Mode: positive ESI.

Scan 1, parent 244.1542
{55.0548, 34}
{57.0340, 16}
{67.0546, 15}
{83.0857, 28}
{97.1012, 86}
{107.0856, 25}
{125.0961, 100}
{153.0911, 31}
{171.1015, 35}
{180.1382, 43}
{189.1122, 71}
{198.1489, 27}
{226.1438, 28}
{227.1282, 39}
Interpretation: Ion formula C12H22NO4+; adduct and structure open. Elutes at 155 s.
Annotated peaks: 227.1282 = C12H19O4+; 226.1438 = C12H20NO3+; 198.1489 = C11H20NO2+; 189.1122 = C9H17O4+; 180.1382 = C11H18NO+; 171.1015 = C9H15O3+; 153.0911 = C9H13O2+; 125.0961 = C8H13O+; 107.0856 = C8H11+; 97.1012 = C7H13+; 83.0857 = C6H11+; 67.0546 = C5H7+; 57.0340 = C3H5O+; 55.0548 = C4H7+

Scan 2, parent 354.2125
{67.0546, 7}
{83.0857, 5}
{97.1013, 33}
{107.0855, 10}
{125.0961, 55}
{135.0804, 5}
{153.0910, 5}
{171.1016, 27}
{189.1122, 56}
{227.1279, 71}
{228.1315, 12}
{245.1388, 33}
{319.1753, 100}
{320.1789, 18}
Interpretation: Ion C15H32NO8+, likely [M+NH4]+ of C15H28O8; structure open. Elutes at 156 s.
Annotated peaks: 319.1753 = C15H27O7+; 245.1388 = C12H21O5+; 227.1279 = C12H19O4+; 189.1122 = C9H17O4+; 171.1016 = C9H15O3+; 153.0910 = C9H13O2+; 135.0804 = C9H11O+; 125.0961 = C8H13O+; 107.0855 = C8H11+; 97.1013 = C7H13+; 83.0857 = C6H11+; 67.0546 = C5H7+
Possible structures for C15H28O8 [M+NH4]+ (probability): bis(2,3-dihydroxypropyl) nonanedioate, O=C(CCCCCCCC(=O)OCC(O)CO)OCC(O)CO, p=10%; O=C(O)CCCCCCCC(=O)OCC(O)COCC(O)CO (in silico), p=5%; something else, p=85%

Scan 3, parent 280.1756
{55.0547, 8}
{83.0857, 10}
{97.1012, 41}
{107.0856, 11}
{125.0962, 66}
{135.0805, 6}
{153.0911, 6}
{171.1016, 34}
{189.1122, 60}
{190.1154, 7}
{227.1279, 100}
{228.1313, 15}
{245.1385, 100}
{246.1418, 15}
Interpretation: Ion C12H26NO6+, likely [M+NH4]+ of C12H22O6; structure open. Elutes at 156 s.
Annotated peaks: 245.1385 = C12H21O5+; 227.1279 = C12H19O4+; 189.1122 = C9H17O4+; 171.1016 = C9H15O3+; 153.0911 = C9H13O2+; 135.0805 = C9H11O+; 125.0962 = C8H13O+; 107.0856 = C8H11+; 97.1012 = C7H13+; 83.0857 = C6H11+; 55.0547 = C4H7+

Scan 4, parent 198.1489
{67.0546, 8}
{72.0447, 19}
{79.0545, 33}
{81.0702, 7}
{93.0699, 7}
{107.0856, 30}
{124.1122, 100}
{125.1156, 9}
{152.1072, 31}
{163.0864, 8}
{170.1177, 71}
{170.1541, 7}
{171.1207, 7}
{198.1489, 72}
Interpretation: Ion formula C11H20NO2+; adduct and structure open. Elutes at 160 s.
Annotated peaks: 198.1489 = precursor; 170.1541 = C10H20NO+; 170.1177 = C9H16NO2+; 152.1072 = C9H14NO+; 124.1122 = C8H14N+; 107.0856 = C8H11+; 93.0699 = C7H9+; 81.0702 = C6H9+; 79.0545 = C6H7+; 72.0447 = C3H6NO+; 67.0546 = C5H7+

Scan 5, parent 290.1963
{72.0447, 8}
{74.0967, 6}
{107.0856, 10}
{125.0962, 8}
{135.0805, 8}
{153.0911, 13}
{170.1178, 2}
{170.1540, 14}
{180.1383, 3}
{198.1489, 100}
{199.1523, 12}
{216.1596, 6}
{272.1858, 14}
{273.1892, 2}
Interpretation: Ion C14H28NO5+, likely [M+H]+ of C14H27NO5; structure open. Elutes at 161 s.
Annotated peaks: 272.1858 = C14H26NO4+; 216.1596 = C11H22NO3+; 198.1489 = C11H20NO2+; 170.1540 = C10H20NO+; 153.0911 = C9H13O2+; 135.0805 = C9H11O+; 125.0962 = C8H13O+; 107.0856 = C8H11+; 74.0967 = C4H12N+; 72.0447 = C3H6NO+
Possible structures for C14H27NO5 [M+H]+ (probability): CN(C)C(=O)CCCCCCCC(=O)OCC(O)CO (in silico), p=12%; something else, p=88%

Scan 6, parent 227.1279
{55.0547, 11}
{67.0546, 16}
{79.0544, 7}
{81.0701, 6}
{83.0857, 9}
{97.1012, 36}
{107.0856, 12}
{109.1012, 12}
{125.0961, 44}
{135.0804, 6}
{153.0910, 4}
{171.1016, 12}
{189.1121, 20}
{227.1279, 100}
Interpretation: Ion formula C12H19O4+; adduct and structure open. Elutes at 166 s.
Annotated peaks: 227.1279 = precursor; 189.1121 = C9H17O4+; 171.1016 = C9H15O3+; 153.0910 = C9H13O2+; 135.0804 = C9H11O+; 125.0961 = C8H13O+; 109.1012 = C8H13+; 107.0856 = C8H11+; 97.1012 = C7H13+; 83.0857 = C6H11+; 81.0701 = C6H9+; 79.0544 = C6H7+; 67.0546 = C5H7+; 55.0547 = C4H7+

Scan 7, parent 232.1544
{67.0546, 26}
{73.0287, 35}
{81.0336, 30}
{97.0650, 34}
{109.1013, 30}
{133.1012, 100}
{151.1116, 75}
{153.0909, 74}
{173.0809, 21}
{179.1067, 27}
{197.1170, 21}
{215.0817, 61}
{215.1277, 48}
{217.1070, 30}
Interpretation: Ion formula C11H22NO4+; adduct and structure open. Elutes at 167 s.
Annotated peaks: 215.1277 = C11H19O4+; 197.1170 = C11H17O3+; 179.1067 = C11H15O2+; 173.0809 = C8H13O4+; 153.0909 = C9H13O2+; 151.1116 = C10H15O+; 133.1012 = C10H13+; 109.1013 = C8H13+; 97.0650 = C6H9O+; 81.0336 = C5H5O+; 73.0287 = C3H5O2+; 67.0546 = C5H7+

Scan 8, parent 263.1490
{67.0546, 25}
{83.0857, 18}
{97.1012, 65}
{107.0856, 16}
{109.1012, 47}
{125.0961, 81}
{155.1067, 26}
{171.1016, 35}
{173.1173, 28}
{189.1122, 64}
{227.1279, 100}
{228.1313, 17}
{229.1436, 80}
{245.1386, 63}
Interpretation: C12H22O6, [M+H]+: MG 9:1;O2 or an isomer (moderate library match). Elutes at 168 s.
Annotated peaks: 245.1386 = C12H21O5+; 227.1279 = C12H19O4+; 189.1122 = C9H17O4+; 171.1016 = C9H15O3+; 125.0961 = C8H13O+; 109.1012 = C8H13+; 107.0856 = C8H11+; 97.1012 = C7H13+; 83.0857 = C6H11+; 67.0546 = C5H7+

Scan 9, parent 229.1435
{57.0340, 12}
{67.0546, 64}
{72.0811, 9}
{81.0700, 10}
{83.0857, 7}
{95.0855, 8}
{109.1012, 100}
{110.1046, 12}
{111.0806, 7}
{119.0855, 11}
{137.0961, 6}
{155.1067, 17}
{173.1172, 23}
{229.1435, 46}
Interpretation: Ion formula C12H21O4+; adduct and structure open. Possibly formed in the source. Elutes at 170 s.
Annotated peaks: 229.1435 = precursor; 173.1172 = C9H17O3+; 155.1067 = C9H15O2+; 137.0961 = C9H13O+; 119.0855 = C9H11+; 111.0806 = C7H11O+; 109.1012 = C8H13+; 95.0855 = C7H11+; 83.0857 = C6H11+; 81.0700 = C6H9+; 67.0546 = C5H7+; 57.0340 = C3H5O+

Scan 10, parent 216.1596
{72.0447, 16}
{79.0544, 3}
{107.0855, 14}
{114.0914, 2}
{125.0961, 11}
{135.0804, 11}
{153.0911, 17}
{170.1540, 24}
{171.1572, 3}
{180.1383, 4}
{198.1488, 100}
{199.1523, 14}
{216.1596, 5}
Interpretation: Ion C11H22NO3+, likely [M+H]+ of C11H21NO3; structure open. Likely class: Fatty Acyls. Elutes at 171 s.
Annotated peaks: 216.1596 = precursor; 198.1488 = C11H20NO2+; 170.1540 = C10H20NO+; 153.0911 = C9H13O2+; 135.0804 = C9H11O+; 125.0961 = C8H13O+; 107.0855 = C8H11+; 72.0447 = C3H6NO+
Possible structures for C11H21NO3 [M+H]+ (probability): CN(C)C(=O)CCCCCCCC(=O)O (in silico), p=22%; something else, p=78%

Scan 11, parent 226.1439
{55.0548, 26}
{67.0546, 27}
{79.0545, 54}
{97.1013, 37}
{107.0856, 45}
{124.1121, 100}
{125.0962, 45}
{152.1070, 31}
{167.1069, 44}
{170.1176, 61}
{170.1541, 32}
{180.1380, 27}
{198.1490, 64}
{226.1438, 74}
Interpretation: Ion formula C12H20NO3+; adduct and structure open. Elutes at 171 s.
Annotated peaks: 226.1438 = precursor; 198.1490 = C11H20NO2+; 180.1380 = C11H18NO+; 170.1541 = C10H20NO+; 170.1176 = C9H16NO2+; 167.1069 = C10H15O2+; 152.1070 = C9H14NO+; 125.0962 = C8H13O+; 124.1121 = C8H14N+; 107.0856 = C8H11+; 97.1013 = C7H13+; 79.0545 = C6H7+; 67.0546 = C5H7+; 55.0548 = C4H7+

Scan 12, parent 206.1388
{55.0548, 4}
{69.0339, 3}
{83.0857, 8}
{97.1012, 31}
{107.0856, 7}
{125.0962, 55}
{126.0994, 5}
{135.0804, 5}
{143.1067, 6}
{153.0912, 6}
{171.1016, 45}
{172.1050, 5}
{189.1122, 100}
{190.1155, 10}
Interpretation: Ion C9H20NO4+, likely [M+NH4]+ of C9H16O4; structure open. Elutes at 173 s.
Annotated peaks: 189.1122 = C9H17O4+; 171.1016 = C9H15O3+; 153.0912 = C9H13O2+; 143.1067 = C8H15O2+; 135.0804 = C9H11O+; 125.0962 = C8H13O+; 107.0856 = C8H11+; 97.1012 = C7H13+; 83.0857 = C6H11+
Possible structures for C9H16O4 [M+NH4]+ (probability): Azelaic acid, O=C(O)CCCCCCCC(=O)O, p=28%; something else, p=72%

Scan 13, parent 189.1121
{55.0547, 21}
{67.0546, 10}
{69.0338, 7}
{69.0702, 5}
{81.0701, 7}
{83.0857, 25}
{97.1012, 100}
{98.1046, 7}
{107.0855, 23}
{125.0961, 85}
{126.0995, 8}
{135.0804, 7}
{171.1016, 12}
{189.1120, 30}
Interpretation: Putatively Azelaic acid (C9H16O4, [M+H]+): O=C(O)CCCCCCCC(=O)O Lipid shorthand: FA 9:1;O2. Possibly an in-source product of scan 12. Elutes at 174 s.
Annotated peaks: 189.1120 = precursor; 171.1016 = C9H15O3+; 135.0804 = C9H11O+; 125.0961 = C8H13O+; 107.0855 = C8H11+; 97.1012 = C7H13+; 83.0857 = C6H11+; 81.0701 = C6H9+; 69.0702 = C5H9+; 69.0338 = C4H5O+; 67.0546 = C5H7+; 55.0547 = C4H7+

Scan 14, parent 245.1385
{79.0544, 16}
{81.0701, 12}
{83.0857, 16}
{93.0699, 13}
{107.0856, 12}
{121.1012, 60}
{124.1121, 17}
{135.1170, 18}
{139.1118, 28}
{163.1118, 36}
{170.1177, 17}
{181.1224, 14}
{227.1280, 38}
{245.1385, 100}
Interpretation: Ion formula C12H21O5+; adduct and structure open. Elutes at 176 s.
Annotated peaks: 245.1385 = precursor; 227.1280 = C12H19O4+; 181.1224 = C11H17O2+; 163.1118 = C11H15O+; 139.1118 = C9H15O+; 135.1170 = C10H15+; 121.1012 = C9H13+; 107.0856 = C8H11+; 93.0699 = C7H9+; 83.0857 = C6H11+; 81.0701 = C6H9+; 79.0544 = C6H7+

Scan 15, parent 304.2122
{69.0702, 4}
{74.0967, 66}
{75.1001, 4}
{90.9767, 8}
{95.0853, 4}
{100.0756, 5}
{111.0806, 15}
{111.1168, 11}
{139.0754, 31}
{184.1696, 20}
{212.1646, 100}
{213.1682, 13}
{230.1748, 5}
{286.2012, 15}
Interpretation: Ion C15H30NO5+, likely [M+H]+ of C15H29NO5; structure open. Elutes at 178 s.
Annotated peaks: 286.2012 = C15H28NO4+; 230.1748 = C12H24NO3+; 212.1646 = C12H22NO2+; 184.1696 = C11H22NO+; 139.0754 = C8H11O2+; 111.1168 = C8H15+; 111.0806 = C7H11O+; 100.0756 = C5H10NO+; 74.0967 = C4H12N+; 69.0702 = C5H9+
Possible structures for C15H29NO5 [M+H]+ (probability): CCN(CC)C(=O)CCCCCCC(=O)OCC(O)CO (in silico), p=11%; something else, p=89%

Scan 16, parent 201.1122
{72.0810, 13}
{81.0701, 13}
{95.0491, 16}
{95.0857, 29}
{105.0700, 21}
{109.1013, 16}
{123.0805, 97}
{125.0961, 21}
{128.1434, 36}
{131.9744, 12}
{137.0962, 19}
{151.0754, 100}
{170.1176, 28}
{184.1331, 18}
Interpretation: Ion C10H17O4+, likely [M+H]+ of C10H16O4; structure open. Elutes at 180 s.
Annotated peaks: 151.0754 = C9H11O2+; 137.0962 = C9H13O+; 125.0961 = C8H13O+; 123.0805 = C8H11O+; 109.1013 = C8H13+; 105.0700 = C8H9+; 95.0857 = C7H11+; 95.0491 = C6H7O+; 81.0701 = C6H9+

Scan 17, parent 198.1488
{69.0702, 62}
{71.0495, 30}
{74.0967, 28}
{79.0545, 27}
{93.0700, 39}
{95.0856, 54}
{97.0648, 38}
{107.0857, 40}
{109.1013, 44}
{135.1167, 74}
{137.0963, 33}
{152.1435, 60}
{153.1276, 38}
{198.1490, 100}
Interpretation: Ion formula probably C11H20NO2+. Elutes at 182 s.
Annotated peaks: 198.1490 = precursor; 153.1276 = C10H17O+; 152.1435 = C10H18N+; 137.0963 = C9H13O+; 135.1167 = C10H15+; 109.1013 = C8H13+; 107.0857 = C8H11+; 97.0648 = C6H9O+; 95.0856 = C7H11+; 93.0700 = C7H9+; 79.0545 = C6H7+; 74.0967 = C4H12N+; 71.0495 = C4H7O+; 69.0702 = C5H9+

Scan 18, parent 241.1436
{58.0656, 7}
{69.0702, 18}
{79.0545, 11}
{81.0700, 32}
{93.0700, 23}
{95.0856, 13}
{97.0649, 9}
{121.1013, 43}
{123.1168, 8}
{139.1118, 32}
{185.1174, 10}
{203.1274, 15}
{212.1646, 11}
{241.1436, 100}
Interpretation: Ion formula C13H21O4+; adduct and structure open. Elutes at 182 s.
Annotated peaks: 241.1436 = precursor; 203.1274 = C10H19O4+; 185.1174 = C10H17O3+; 139.1118 = C9H15O+; 123.1168 = C9H15+; 121.1013 = C9H13+; 97.0649 = C6H9O+; 95.0856 = C7H11+; 93.0700 = C7H9+; 81.0700 = C6H9+; 79.0545 = C6H7+; 69.0702 = C5H9+

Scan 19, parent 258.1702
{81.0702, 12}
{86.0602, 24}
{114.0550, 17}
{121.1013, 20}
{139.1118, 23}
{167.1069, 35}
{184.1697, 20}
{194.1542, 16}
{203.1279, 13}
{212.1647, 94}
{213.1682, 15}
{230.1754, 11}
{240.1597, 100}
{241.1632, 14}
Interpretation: Ion formula C13H24NO4+; adduct and structure open. Elutes at 185 s.
Annotated peaks: 240.1597 = C13H22NO3+; 230.1754 = C12H24NO3+; 212.1647 = C12H22NO2+; 203.1279 = C10H19O4+; 194.1542 = C12H20NO+; 184.1697 = C11H22NO+; 167.1069 = C10H15O2+; 139.1118 = C9H15O+; 121.1013 = C9H13+; 114.0550 = C5H8NO2+; 86.0602 = C4H8NO+; 81.0702 = C6H9+

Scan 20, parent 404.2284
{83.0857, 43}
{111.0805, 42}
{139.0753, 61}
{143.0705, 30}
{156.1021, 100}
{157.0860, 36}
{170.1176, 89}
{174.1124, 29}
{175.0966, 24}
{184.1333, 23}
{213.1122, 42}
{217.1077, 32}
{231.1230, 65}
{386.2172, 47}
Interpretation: Ion formula C19H34NO8+; adduct and structure open. Elutes at 187 s.
Annotated peaks: 386.2172 = C19H32NO7+; 231.1230 = C11H19O5+; 217.1077 = C10H17O5+; 213.1122 = C11H17O4+; 184.1333 = C10H18NO2+; 175.0966 = C8H15O4+; 174.1124 = C8H16NO3+; 170.1176 = C9H16NO2+; 157.0860 = C8H13O3+; 156.1021 = C8H14NO2+; 143.0705 = C7H11O3+; 139.0753 = C8H11O2+; 111.0805 = C7H11O+; 83.0857 = C6H11+

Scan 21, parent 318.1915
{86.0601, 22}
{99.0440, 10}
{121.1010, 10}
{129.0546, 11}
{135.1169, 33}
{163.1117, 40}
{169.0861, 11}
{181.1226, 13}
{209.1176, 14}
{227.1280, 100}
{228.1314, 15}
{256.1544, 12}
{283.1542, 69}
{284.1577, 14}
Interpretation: Ion formula C15H28NO6+; adduct and structure open. Elutes at 188 s.
Annotated peaks: 283.1542 = C15H23O5+; 256.1544 = C13H22NO4+; 227.1280 = C12H19O4+; 209.1176 = C12H17O3+; 181.1226 = C11H17O2+; 169.0861 = C9H13O3+; 163.1117 = C11H15O+; 135.1169 = C10H15+; 129.0546 = C6H9O3+; 121.1010 = C9H13+; 99.0440 = C5H7O2+

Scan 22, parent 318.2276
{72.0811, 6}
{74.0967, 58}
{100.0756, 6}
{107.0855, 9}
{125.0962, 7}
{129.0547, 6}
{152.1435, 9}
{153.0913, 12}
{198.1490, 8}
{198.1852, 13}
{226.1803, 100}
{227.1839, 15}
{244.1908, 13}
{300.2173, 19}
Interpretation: Ion C16H32NO5+, likely [M+H]+ of C16H31NO5; structure open. Elutes at 193 s.
Annotated peaks: 300.2173 = C16H30NO4+; 244.1908 = C13H26NO3+; 226.1803 = C13H24NO2+; 198.1852 = C12H24NO+; 198.1490 = C11H20NO2+; 153.0913 = C9H13O2+; 152.1435 = C10H18N+; 129.0547 = C6H9O3+; 125.0962 = C8H13O+; 107.0855 = C8H11+; 100.0756 = C5H10NO+; 74.0967 = C4H12N+; 72.0811 = C4H10N+
Possible structures for C16H31NO5 [M+H]+ (probability): CCN(CC)C(=O)CCCCCCCC(=O)OCC(O)CO (in silico), p=11%; something else, p=89%

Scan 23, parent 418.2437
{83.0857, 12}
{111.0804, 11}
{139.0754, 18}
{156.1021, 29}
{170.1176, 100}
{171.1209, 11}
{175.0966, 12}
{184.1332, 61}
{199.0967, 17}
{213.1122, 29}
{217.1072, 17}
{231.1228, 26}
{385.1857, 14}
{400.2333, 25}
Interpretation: Ion formula probably C20H36NO8+. Elutes at 197 s.
Annotated peaks: 400.2333 = C20H34NO7+; 231.1228 = C11H19O5+; 217.1072 = C10H17O5+; 213.1122 = C11H17O4+; 199.0967 = C10H15O4+; 184.1332 = C10H18NO2+; 175.0966 = C8H15O4+; 170.1176 = C9H16NO2+; 156.1021 = C8H14NO2+; 139.0754 = C8H11O2+; 111.0804 = C7H11O+; 83.0857 = C6H11+

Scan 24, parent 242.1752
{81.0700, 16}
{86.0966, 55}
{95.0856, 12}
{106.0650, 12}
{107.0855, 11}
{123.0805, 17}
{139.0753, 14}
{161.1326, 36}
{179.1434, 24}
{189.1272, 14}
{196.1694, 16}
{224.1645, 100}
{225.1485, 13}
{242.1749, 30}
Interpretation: Ion formula C13H24NO3+; adduct and structure open. Elutes at 197 s.
Annotated peaks: 242.1749 = precursor; 225.1485 = C13H21O3+; 224.1645 = C13H22NO2+; 196.1694 = C12H22NO+; 189.1272 = C13H17O+; 179.1434 = C12H19O+; 161.1326 = C12H17+; 139.0753 = C8H11O2+; 123.0805 = C8H11O+; 107.0855 = C8H11+; 106.0650 = C7H8N+; 95.0856 = C7H11+; 86.0966 = C5H12N+; 81.0700 = C6H9+

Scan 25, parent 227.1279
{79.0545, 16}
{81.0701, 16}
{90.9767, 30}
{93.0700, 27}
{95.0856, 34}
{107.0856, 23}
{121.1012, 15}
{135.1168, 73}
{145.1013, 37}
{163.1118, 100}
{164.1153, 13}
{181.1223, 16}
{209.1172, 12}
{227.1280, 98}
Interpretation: Level 3: related to the [M+H]+ ion of Dodecanedioic acid, O=C(O)CCCCCCCCCCC(=O)O, with -H4 (-4.0313 Da). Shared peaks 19, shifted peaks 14. That gives C12H18O4 ([M+H]+). The link is tentative. Elutes at 201 s.
Annotated peaks: 227.1280 = precursor; 209.1172 = C12H17O3+; 181.1223 = C11H17O2+; 163.1118 = C11H15O+; 145.1013 = C11H13+; 135.1168 = C10H15+; 121.1012 = C9H13+; 107.0856 = C8H11+; 95.0856 = C7H11+; 93.0700 = C7H9+; 81.0701 = C6H9+; 79.0545 = C6H7+

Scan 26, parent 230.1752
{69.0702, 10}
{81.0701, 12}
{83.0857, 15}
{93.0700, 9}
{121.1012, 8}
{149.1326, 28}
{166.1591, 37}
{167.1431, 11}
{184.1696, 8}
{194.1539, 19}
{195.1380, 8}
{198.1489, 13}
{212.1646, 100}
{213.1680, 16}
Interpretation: Level 3: related to the [M+H]+ ion of Dodecanedioic acid, O=C(O)CCCCCCCCCCC(=O)O, with +HN -O (-0.9840 Da). (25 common, 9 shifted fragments) Formula C12H23NO3, [M+H]+. The scaffold is a hypothesis. Elutes at 201 s.
Annotated peaks: 212.1646 = C12H22NO2+; 195.1380 = C12H19O2+; 194.1539 = C12H20NO+; 184.1696 = C11H22NO+; 167.1431 = C11H19O+; 166.1591 = C11H20N+; 149.1326 = C11H17+; 121.1012 = C9H13+; 93.0700 = C7H9+; 83.0857 = C6H11+; 81.0701 = C6H9+; 69.0702 = C5H9+

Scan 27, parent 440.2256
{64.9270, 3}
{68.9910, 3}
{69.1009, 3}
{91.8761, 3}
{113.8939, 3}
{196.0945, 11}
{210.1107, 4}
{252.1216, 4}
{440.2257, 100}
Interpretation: Ion C20H35NNaO8+, likely [M+Na]+ of C20H35NO8; structure open. This ion alone may not settle the call. Elutes at 201 s.
Annotated peaks: 440.2257 = precursor; 252.1216 = C11H19NNaO4+; 210.1107 = C9H17NNaO3+; 196.0945 = C8H15NNaO3+

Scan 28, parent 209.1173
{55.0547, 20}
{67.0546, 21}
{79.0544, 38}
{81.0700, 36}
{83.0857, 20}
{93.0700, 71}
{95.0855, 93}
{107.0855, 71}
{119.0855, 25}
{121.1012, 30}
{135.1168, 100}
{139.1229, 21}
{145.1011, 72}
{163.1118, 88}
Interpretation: Ion formula C12H17O3+; adduct and structure open. Elutes at 203 s.
Annotated peaks: 163.1118 = C11H15O+; 145.1011 = C11H13+; 135.1168 = C10H15+; 121.1012 = C9H13+; 119.0855 = C9H11+; 107.0855 = C8H11+; 95.0855 = C7H11+; 93.0700 = C7H9+; 83.0857 = C6H11+; 81.0700 = C6H9+; 79.0544 = C6H7+; 67.0546 = C5H7+; 55.0547 = C4H7+

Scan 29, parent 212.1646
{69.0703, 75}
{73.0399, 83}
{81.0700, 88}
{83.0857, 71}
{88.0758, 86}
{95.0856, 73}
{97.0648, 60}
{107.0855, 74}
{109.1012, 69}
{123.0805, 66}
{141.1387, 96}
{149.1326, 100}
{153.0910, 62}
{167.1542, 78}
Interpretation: Ion formula C12H22NO2+; adduct and structure open. Elutes at 205 s.
Annotated peaks: 153.0910 = C9H13O2+; 149.1326 = C11H17+; 123.0805 = C8H11O+; 109.1012 = C8H13+; 107.0855 = C8H11+; 97.0648 = C6H9O+; 95.0856 = C7H11+; 88.0758 = C4H10NO+; 83.0857 = C6H11+; 81.0700 = C6H9+; 69.0703 = C5H9+

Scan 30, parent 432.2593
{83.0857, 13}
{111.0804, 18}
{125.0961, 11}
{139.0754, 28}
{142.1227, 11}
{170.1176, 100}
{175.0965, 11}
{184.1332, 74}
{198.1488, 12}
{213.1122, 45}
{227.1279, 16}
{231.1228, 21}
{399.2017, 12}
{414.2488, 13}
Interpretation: Ion formula C21H38NO8+; adduct and structure open. Elutes at 208 s.
Annotated peaks: 414.2488 = C21H36NO7+; 231.1228 = C11H19O5+; 227.1279 = C12H19O4+; 213.1122 = C11H17O4+; 198.1488 = C11H20NO2+; 184.1332 = C10H18NO2+; 175.0965 = C8H15O4+; 170.1176 = C9H16NO2+; 142.1227 = C8H16NO+; 139.0754 = C8H11O2+; 125.0961 = C8H13O+; 111.0804 = C7H11O+; 83.0857 = C6H11+

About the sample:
Organism or sample type: Homo sapiens
Instrument: Q Exactive
Sample metadata: material: human milk
